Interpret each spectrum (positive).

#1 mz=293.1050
92.0491  11 (C6H6N+) | 108.0432  39 (C6H6NO+) | 109.0481  4 | 110.0592  3 (C6H8NO+) | 123.0773  3 | 136.0855  13 (C7H10N3+) | 137.0922  3 | 138.1005  100 (C7H12N3+) | 139.1005  7 | 145.0471  4 | 156.0099  40 (C6H6NO2S+) | 200.0467  11 (C7H10N3O2S+) | 202.1055  8 | 212.1074  3 | 218.0583  62 | 227.1282  17 (C13H15N4+) | 293.1056  20 (C13H17N4O2S+ precursor)
ID: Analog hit: Sulfametomidine | COc1cc(NS(=O)(=O)c2ccc(N)cc2)nc(C)n1 | [M+H]+ | delta -1.9793 | +CH2 -O. Likely C13H16N4O2S, observed as [M+H]+. The formula is firmer than the structure. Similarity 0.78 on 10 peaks. Retention time: 3.9 min.

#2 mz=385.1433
124.0854  6 (C6H10N3+) | 186.0313  5 | 198.1011  100 | 199.1050  18 | 200.1165  26 (C12H14N3+) | 201.1201  4 | 204.0422  18 | 214.0960  72 (C12H12N3O+) | 215.0988  9 | 262.0630  6 | 319.1657  7 (C18H19N6+) | 385.1438  17 (C18H21N6O2S+ precursor)
ID: C18H21N6O2S+; most likely C18H20N6O2S as [M+H]+. No structure assigned. Class: Benzene and substituted derivatives. Retention time: 4.9 min.
Candidates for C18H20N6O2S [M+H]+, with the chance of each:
- 0.23 Cc1cc(C)nc(Nc2ccc(S(=O)(=O)Nc3nc(C)cc(C)n3)cc2)n1 (in silico)
- 0.77 other

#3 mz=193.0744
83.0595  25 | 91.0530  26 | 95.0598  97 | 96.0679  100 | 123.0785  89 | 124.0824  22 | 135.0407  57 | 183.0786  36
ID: Unknown. Retention time: 5.0 min.

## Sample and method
MS platform: maXis
Run type: blank
Method: C18 reverse phase UHPLC, maXis Impact HD, ESI positive, LC-MS/MS
Data set: GFOP - Food - Italy - Italy plate1
Repository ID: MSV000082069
